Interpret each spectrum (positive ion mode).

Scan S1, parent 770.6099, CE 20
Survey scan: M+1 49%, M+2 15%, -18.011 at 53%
233.2269|43[C17H29+] 262.2522|999[C18H32N+] 263.2258|80 263.2483|133 280.2566|58 280.2686|51 328.3130|113[C24H40+•] 572.5353|380 573.5526|149 574.5425|74 590.5506|360[C38H72NO3+ (C6H12O6 lost)] 591.5545|102 752.6043|390[C44H82NO8+ (H2O lost)] 753.5992|288
Result: C44H84NO9+; most likely C44H83NO9 as [M+H]+. No structure assigned. Observed at 5.6 min.

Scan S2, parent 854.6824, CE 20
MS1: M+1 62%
135.1192|34 147.1173|111[C11H15+] 149.1293|28 161.1311|43 189.1635|47[C14H21+] 203.1785|28 243.2152|29 257.2296|53 273.2224|39 387.2515|29 395.3534|36 395.3737|40 397.3830|999[C29H49+] 398.3869|298
Result: C53H92NO7+; most likely C53H88O7 as [M+NH4]+. No structure assigned. Class: Steroids and steroid derivatives. Observed at 5.6 min.
Ranked candidates for C53H88O7 [M+NH4]+: CCCCCC=CCC=CCC=CCCCCC(=O)OCC1OC(OC2CCC3(C)C(=CCC4C3CCC3(C)C(C(C)CCC(CC)C(C)C)CCC43)C2)C(O)C(O)C1O (in silico) (15%) | none of these (85%)

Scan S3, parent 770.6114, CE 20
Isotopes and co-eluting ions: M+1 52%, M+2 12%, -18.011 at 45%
262.2523|999[C18H32N+] 263.2552|243 280.2598|62 328.3142|66 560.5403|51[C37H70NO2+] 572.5319|364[C42H68+•] 572.5572|102 573.5461|119[C35H73O5+ (C9H11NO4 lost)] 574.5543|96[C38H72NO2+ (C6H12O7 lost)] 590.5507|327[C38H72NO3+ (C6H12O6 lost)] 591.5486|195[C42H71O+ (C2H13NO8 lost)] 752.6054|313[C44H82NO8+ (H2O lost)] 753.5911|110[C44H81O9+ (NH3 lost)] 753.6182|107
Result: [M+H]+ of HexCer 38:2;O3, C44H83NO9. Observed at 5.7 min.

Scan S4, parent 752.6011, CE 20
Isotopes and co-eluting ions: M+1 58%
245.2254|57[C18H29+] 250.1984|108 250.2520|72[C17H32N+] 262.2514|999[C18H32N+] 263.2447|67 263.2596|217 310.3090|45[C20H40NO+] 560.5354|45 572.5374|338 573.5355|98 573.5616|96[C39H73O2+ (C5H9NO6 lost)] 574.5490|122[C42H70+•] 590.5626|77 752.6108|390[precursor]
Result: Composition C44H82NO8+; not identified further. Class: Sphingolipids. Observed at 5.7 min.

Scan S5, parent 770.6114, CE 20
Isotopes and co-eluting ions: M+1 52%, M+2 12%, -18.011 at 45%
245.2294|82 250.2517|65[C17H32N+] 262.2521|999[C18H32N+] 263.2573|200 280.2631|67[C18H34NO+] 328.3169|86 572.5366|344 572.5585|132[C35H74NO4+ (C9H10O5 lost)] 573.5455|170[C35H73O5+ (C9H11NO4 lost)] 574.5596|92 590.5483|353[C38H72NO3+ (C6H12O6 lost)] 591.5471|158[C42H71O+ (C2H13NO8 lost)] 752.5974|449 753.6031|248
Result: [M+H]+ of HexCer 38:2;O3, C44H83NO9. Observed at 5.7 min.

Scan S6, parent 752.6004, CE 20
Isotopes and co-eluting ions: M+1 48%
121.0952|39 184.0657|57 245.2266|55[C18H29+] 250.2449|61 250.2574|37 251.2568|46 262.2531|999[C18H32N+] 263.2541|243 560.5468|55 572.5421|286[C38H70NO2+ (C6H12O6 lost)] 573.5369|140[C42H69+ (C2H13NO8 lost)] 574.5491|134[C42H70+•] 590.5404|117[C42H70O+•] 752.6013|455[precursor]
Result: Composition C44H82NO8+; not identified further. Class: Sphingolipids. Observed at 5.7 min.

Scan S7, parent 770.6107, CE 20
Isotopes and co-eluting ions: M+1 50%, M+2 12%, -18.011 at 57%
250.2332|127 250.2585|54 262.2542|999[C18H32N+] 263.2553|162 280.2635|60[C18H34NO+] 328.3251|52 560.5455|54 572.5352|277 573.5417|97[C42H69+ (C2H15NO9 lost)] 574.5494|49 590.5461|277 591.5551|146 752.6002|270[C44H82NO8+ (H2O lost)] 753.5956|120
Result: [M+H]+ of HexCer 38:2;O3, C44H83NO9. Observed at 5.7 min.

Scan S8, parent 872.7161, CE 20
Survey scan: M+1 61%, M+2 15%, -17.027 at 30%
262.2520|291[C18H32N+] 263.2364|76[C18H31O+] 280.2664|177 298.2674|54 674.6394|70 675.6533|79 692.6340|255[C47H82NO2+ (C3H16O8 lost)] 692.6567|686[C44H86NO4+ (C6H12O6 lost)] 693.6540|408[C48H85O2+ (C2H13NO8 lost)] 694.6768|54 710.6623|999[C44H88NO5+ (C6H10O5 lost)] 711.6485|137[C44H87O6+ (C6H11NO4 lost)] 711.6757|322 712.6740|143[C48H88O3+•]
Result: C50H98NO10+; most likely C50H97NO10 as [M+H]+. No structure assigned. Observed at 5.7 min.

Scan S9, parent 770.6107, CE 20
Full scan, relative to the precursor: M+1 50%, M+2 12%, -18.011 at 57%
247.2389|89 250.2498|62 262.2519|999[C18H32N+] 263.2538|189 509.3102|156 572.5317|426[C42H68+•] 573.5383|133[C42H69+ (C2H15NO9 lost)] 574.5425|84[C34H72NO5+ (C10H12O4 lost)] 590.5506|278[C38H72NO3+ (C6H12O6 lost)] 591.5708|66[C39H75O3+ (C5H9NO6 lost)] 592.5599|59 752.6006|417[C44H82NO8+ (H2O lost)] 753.5701|98 753.6102|174[C44H83NO8+•]
Result: [M+H]+ of HexCer 38:2;O3, C44H83NO9. Observed at 5.7 min.

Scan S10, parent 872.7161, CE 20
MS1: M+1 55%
262.2527|217[C18H32N+] 263.2411|53 280.2593|137 280.2692|67 298.2779|56 656.6427|33 674.6405|136 675.6500|57 692.6516|913[C44H86NO4+ (C6H12O6 lost)] 693.6559|454 694.6503|101[C47H84NO2+ (C3H14O8 lost)] 710.6642|999[C44H88NO5+ (C6H10O5 lost)] 711.6732|632 712.6777|115
Result: C50H98NO10+; most likely C50H97NO10 as [M+H]+. No structure assigned. Observed at 5.8 min.

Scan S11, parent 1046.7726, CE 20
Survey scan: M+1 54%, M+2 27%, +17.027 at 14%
163.0596|116[C6H11O5+] 165.1655|52 263.2396|65 337.2746|759[C21H37O3+] 338.2815|224 425.3976|999[C27H53O3+] 426.4054|359 573.4837|50 575.4905|59 687.6310|922[C45H83O4+] 688.6307|673 689.6352|95 705.6489|230 706.6491|71
Result: digalactosyldiacylglycerol; DGDG 18:2_24:0; C57H104O15; [M+NH4]+. Chain lengths come from the fragments; sn-positions and double-bond positions are open. Observed at 5.8 min.

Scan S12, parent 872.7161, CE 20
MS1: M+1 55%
165.1554|70 262.2464|96 262.2620|103 280.2650|252[C18H34NO+] 298.2749|55[C18H36NO2+] 674.6454|84[C44H84NO3+ (C6H14O7 lost)] 674.6738|49 675.6386|78 692.6489|993[C48H84O2+•] 693.6274|150 693.6650|307 710.6659|999[C44H88NO5+ (C6H10O5 lost)] 711.6693|570 712.6704|137
Result: C50H98NO10+; most likely C50H97NO10 as [M+H]+. No structure assigned. Observed at 5.8 min.

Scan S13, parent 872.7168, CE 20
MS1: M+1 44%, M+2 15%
133.0942|86 262.2576|92 280.2597|144 298.2756|72[C18H36NO2+] 674.6433|133[C44H84NO3+ (C6H14O7 lost)] 675.6359|75 692.6507|598[C48H84O2+•] 692.6755|185 693.6537|352[C48H85O2+ (C2H13NO8 lost)] 694.6675|63[C44H88NO4+ (C6H10O6 lost)] 710.6640|999[C44H88NO5+ (C6H10O5 lost)] 711.6555|419[C47H85NO3+•] 711.6917|314[C48H89NO2+•] 712.6800|90[C44H90NO5+ (C6H8O5 lost)]
Result: C50H98NO10+; most likely C50H97NO10 as [M+H]+. No structure assigned. Observed at 5.8 min.

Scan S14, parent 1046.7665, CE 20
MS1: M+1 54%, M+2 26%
263.2390|201 337.2709|823 338.2721|126 425.3715|165 425.3996|965[C27H53O3+] 426.3857|94 426.4069|195 687.6275|999[C45H83O4+] 688.6167|206 688.6491|165[C41H86NO6+] 689.6229|141 705.6395|135[C45H85O5+] 705.6719|56[C46H89O4+] 1046.7819|88[precursor]
Result: [M+NH4]+ of DGDG 18:2_24:0, C57H104O15 (rule-based lipid annotation). Observed at 5.8 min.

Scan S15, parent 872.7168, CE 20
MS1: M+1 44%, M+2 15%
245.2275|57[C18H29+] 262.2563|261 263.2422|53 280.2682|197 281.2755|45 298.2737|73[C18H36NO2+] 674.6331|130[C40H84NO6+ (C10H14O4 lost)] 674.6569|51 675.6445|125[C48H83O+ (C2H15NO9 lost)] 692.6532|835[C44H86NO4+ (C6H12O6 lost)] 693.6499|464 710.6617|999[C44H88NO5+ (C6H10O5 lost)] 711.6661|527[C48H87O3+ (C2H11NO7 lost)] 712.6611|235[C47H86NO3+ (C3H12O7 lost)]
Result: C50H98NO10+; most likely C50H97NO10 as [M+H]+. No structure assigned. Class: Sphingolipids. Observed at 5.8 min.

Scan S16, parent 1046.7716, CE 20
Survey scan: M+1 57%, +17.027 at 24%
245.2192|121 274.9672|70 337.2731|999[C21H37O3+] 338.2744|106 338.2884|96 413.2408|63 425.4011|989 426.4063|306 452.8045|137 458.7012|111 687.6176|709[C44H81NO4+•] 688.6229|275 705.6452|187 1009.7515|86
Result: The ion is best explained as C57H108NO15+. Observed at 5.8 min.

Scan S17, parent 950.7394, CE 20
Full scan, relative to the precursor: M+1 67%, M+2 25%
207.1774|154 273.2260|679 283.2052|432[C20H27O+] 284.2122|115[C20H28O+•] 301.2112|258 301.2278|96 302.2203|121 335.2590|118[C21H35O3+] 337.2760|168[C24H35N+•] 597.4871|999[C39H65O4+] 598.4961|350[C42H64NO+] 615.4780|100[C42H63O3+] 615.5029|348[C42H65NO2+•] 616.5057|212
Result: Composition C59H100NO8+; not identified further. Observed at 5.9 min.

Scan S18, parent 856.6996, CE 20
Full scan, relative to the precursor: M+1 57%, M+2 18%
135.1185|53 147.1179|69 149.1335|29[C11H17+] 161.1343|66 175.1470|44 184.0742|43 243.2134|35 257.2274|32 262.2502|29 397.3817|999[C29H49+] 398.3862|327 399.3896|42 407.2831|28 837.7047|33
Result: C53H90O7, seen as [M+NH4]+: *OCC1OC(OC2CCC3(C)C(=CCC4C3CCC3(C)C(C(C)CCC(CC)C(C)C)CCC43)C2)C(O)C(O)C1O with * = one 18:2 acyl chain. Double-bond position and branching are not determined. Observed at 5.9 min.

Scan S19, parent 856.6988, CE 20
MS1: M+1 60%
135.1144|53 147.1175|76[C11H15+] 149.1328|37[C11H17+] 161.1337|59 175.1468|40 184.0736|62 189.1617|27 203.1806|29[C15H23+] 215.1793|43 243.2118|44[C18H27+] 257.2263|33 397.3826|999[C29H49+] 398.3871|285 399.3876|49
Result: Level 3: C53H90O7 | [M+NH4]+ | *OCC1OC(OC2CCC3(C)C(=CCC4C3CCC3(C)C(C(C)CCC(CC)C(C)C)CCC43)C2)C(O)C(O)C1O with * = one 18:2 acyl chain or isomer. Observed at 6.0 min.

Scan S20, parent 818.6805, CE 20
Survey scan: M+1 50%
109.1049|42 135.1201|59 147.1172|38 161.1324|51[C12H17+] 239.2312|44 245.2248|40 261.2626|38 383.3672|999[C28H47+] 384.3684|359 385.3810|58[C28H49+] 637.5807|72 654.6005|63 655.5946|76 657.6063|46
Result: CCCCCCCCCCCCCCCC(=O)OCC1OC(OC2CCC3(C)C(=CCC4C3CCC3(C)C(C(C)CCC(C)C(C)C)CCC43)C2)C(O)C(O)C1O or a close isomer (C50H88O7, [M+NH4]+). Class: Steroids and steroid derivatives. Observed at 6.0 min.
Ranked candidates for C50H88O7 [M+NH4]+: CCCCCCCCCCCCCCCC(=O)OCC1OC(OC2CCC3(C)C(=CCC4C3CCC3(C)C(C(C)CCC(C)C(C)C)CCC43)C2)C(O)C(O)C1O (47%) | CCCCCCCCCCCCCCCC(=O)OCC1OC(OC2CCC3C(=CCC4C3CCC3(C)C(C(C)CCC(CC)C(C)C)CCC43)C2)C(O)C(O)C1O (in silico) (4%) | CCCCCCCCCCCCCCCC(=O)OCC1OC(OC2CCC3(C)C(=CCC4C5CCC(C(C)CCC(CC)C(C)C)C5CCC43)C2)C(O)C(O)C1O (in silico) (4%) | none of these (45%)

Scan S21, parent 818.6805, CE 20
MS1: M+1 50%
127.0404|38 147.1172|87[C11H15+] 159.1127|33 175.1480|32[C13H19+] 280.2644|57 383.2681|40 383.3678|999[C28H47+] 384.3713|269 385.3756|43 401.2698|42 401.2895|42[C22H41O6+] 637.6017|121 655.6052|57 655.6351|33
Result: Formula C50H88O7, ion [M+NH4]+. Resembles Glucopyranoside, (3beta,24R)-ergost-5-en-3-yl, 6-hexadecanoate (CCCCCCCCCCCCCCCC(=O)OCC1OC(OC2CCC3(C)C(=CCC4C3CCC3(C)C(C(C)CCC(C)C(C)C)CCC43)C2)C(O)C(O)C1O) but not peak for peak; possibly an isomer. The spectrum does not place double bonds or branches. Observed at 6.0 min.

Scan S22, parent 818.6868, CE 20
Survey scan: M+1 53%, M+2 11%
147.1153|87 161.1319|37[C12H17+] 175.1506|33 215.1784|59[C16H23+] 243.2128|59 383.3660|999[C28H47+] 384.3679|234 401.2833|43[C29H37O+] 401.2976|77 636.5779|35 637.5751|45 654.6048|62 655.5993|33 656.6741|38
Result: Tentative: Glucopyranoside, (3beta,24R)-ergost-5-en-3-yl, 6-hexadecanoate (C50H88O7, [M+NH4]+), CCCCCCCCCCCCCCCC(=O)OCC1OC(OC2CCC3(C)C(=CCC4C3CCC3(C)C(C(C)CCC(C)C(C)C)CCC43)C2)C(O)C(O)C1O, or a close isomer. Chain isomers are possible. Observed at 6.0 min.

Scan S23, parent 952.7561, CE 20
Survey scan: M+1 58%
163.1518|64 265.1758|137 273.2132|83 273.2274|146 283.1817|96 283.2048|175[C20H27O+] 301.2179|244[C20H29O2+] 335.2581|108[C21H35O3+] 337.2808|122 339.2873|67 599.5028|999[C39H67O4+] 600.5004|385[C38H66NO4+] 600.5312|115 617.5074|81
Result: Composition C59H102NO8+; not identified further. Observed at 6.1 min.

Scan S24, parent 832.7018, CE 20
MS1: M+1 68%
135.1215|45 147.1204|39 149.1329|50[C11H17+] 161.1323|87[C12H17+] 165.1700|40 175.1502|36 383.2843|35 397.3818|999[C29H49+] 398.3907|292[C29H50+•] 399.3726|36 401.2794|36 401.2946|41 402.2952|36 668.6081|47
Result: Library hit: Sitoindoside I; C51H90O7; [M+NH4]+; CCCCCCCCCCCCCCCC(=O)OCC1OC(OC2CCC3(C)C(=CCC4C3CCC3(C)C(C(C)CCC(CC)C(C)C)CCC43)C2)C(O)C(O)C1O. The spectrum does not place double bonds or branches. Observed at 6.1 min.

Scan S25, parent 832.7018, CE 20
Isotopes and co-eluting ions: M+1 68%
135.1173|50[C10H15+] 147.1167|101[C11H15+] 149.1320|38[C11H17+] 161.1333|82[C12H17+] 175.1490|46[C13H19+] 189.1658|47 203.1806|37[C15H23+] 243.2161|46 257.2264|36[C19H29+] 383.2795|58[C22H39O5+] 397.3826|999[C29H49+] 398.3876|340 399.3931|57 401.2895|109[C22H41O6+]
Result: C51H90O7, seen as [M+NH4]+. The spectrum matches Sitoindoside I, O(CC1OC(OC2CCC3(C)C(=CCC4C3CCC3(C)C(C(C)CCC(CC)C(C)C)CCC43)C2)C(O)C(O)C1O)C(=O)CCCCCCCCCCCCCCC (MSI level 2). Branching and double-bond position are not determined by this spectrum. Observed at 6.1 min.

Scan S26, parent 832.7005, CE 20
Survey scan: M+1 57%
135.1169|44[C10H15+] 147.1182|65 149.1333|31[C11H17+] 161.1337|83 175.1535|35 203.1807|32 239.2418|33 243.2115|44[C18H27+] 257.2305|31 397.3823|999[C29H49+] 398.3849|306 401.2759|57 401.2918|56 832.7066|32[precursor]
Result: C51H90O7, seen as [M+NH4]+. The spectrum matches Sitoindoside I, C1(O)C(OC2CCC3(C)C(=CCC4C3CCC3(C)C(C(C)CCC(CC)C(C)C)CCC43)C2)OC(COC(=O)CCCCCCCCCCCCCCC)C(O)C1O (MSI level 2). Branching and double-bond position are not determined by this spectrum. Observed at 6.2 min.

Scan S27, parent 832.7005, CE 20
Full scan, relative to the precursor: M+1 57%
135.1176|66[C10H15+] 147.1177|64[C11H15+] 161.1340|74 175.1499|39 203.1802|32[C15H23+] 239.2383|25[C16H31O+] 243.2108|33[C18H27+] 257.2250|54[C19H29+] 261.2561|24 397.3830|999[C29H49+] 398.3869|299 399.3909|41 401.2878|84[C22H41O6+] 402.2878|23
Result: Level 2: Sitoindoside I | C51H90O7 | [M+NH4]+ | CCCCCCCCCCCCCCCC(=O)OCC1OC(OC2CCC3(C)C(=CCC4C3CCC3(C)C(C(C)CCC(CC)C(C)C)CCC43)C2)C(O)C(O)C1O The spectrum does not place double bonds or branches. Observed at 6.2 min.

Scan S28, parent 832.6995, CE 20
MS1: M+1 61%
135.1186|57 147.1159|88[C11H15+] 149.1344|30 161.1345|87 189.1613|34 215.1769|36 217.1906|28 243.2125|26 257.2203|49 397.3833|999[C29H49+] 398.3866|309 399.3978|32[C29H51+] 401.2799|35 401.2981|41
Result: [M+NH4]+ of Sitoindoside I (C51H90O7); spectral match. CCCCCCCCCCCCCCCC(=O)OCC1OC(OC2CCC3(C)C(=CCC4C3CCC3(C)C(C(C)CCC(CC)C(C)C)CCC43)C2)C(O)C(O)C1O Branching and double-bond position are not determined by this spectrum. Observed at 6.2 min.

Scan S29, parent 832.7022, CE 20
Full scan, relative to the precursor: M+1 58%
135.1188|47 147.1174|68[C11H15+] 149.1348|35 161.1270|26 163.1500|29 175.1486|53[C13H19+] 203.1791|29[C15H23+] 239.2379|39[C16H31O+] 243.2136|28 257.2335|27 383.2834|29 397.3825|999[C29H49+] 398.3868|275 401.2917|73[C22H41O6+]
Result: Neutral formula C51H90O7 ([M+NH4]+); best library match Sitoindoside I, SMILES CC12CCC3C(CC=C4CC(OC5OC(COC(=O)CCCCCCCCCCCCCCC)C(O)C(O)C5O)CCC43C)C1CCC2C(C)CCC(CC)C(C)C. Chain, branch and double-bond positions are not determined. Observed at 6.2 min.

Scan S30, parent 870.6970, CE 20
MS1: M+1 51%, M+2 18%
184.0751|999[C12H10NO+] 185.0576|24 185.0810|116 533.2513|87 534.2518|39 592.2776|79 593.2766|310 594.2676|53 594.2935|67 692.6489|51
Result: [M+H]+ of PC 42:2, C50H96NO8P. Observed at 6.2 min.

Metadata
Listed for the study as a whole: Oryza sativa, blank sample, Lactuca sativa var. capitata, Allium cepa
Acquired on: Waters Xevo G2 Q-Tof
Run details: tissue: spike inflorescence; organism: Zingiber mioga
Title: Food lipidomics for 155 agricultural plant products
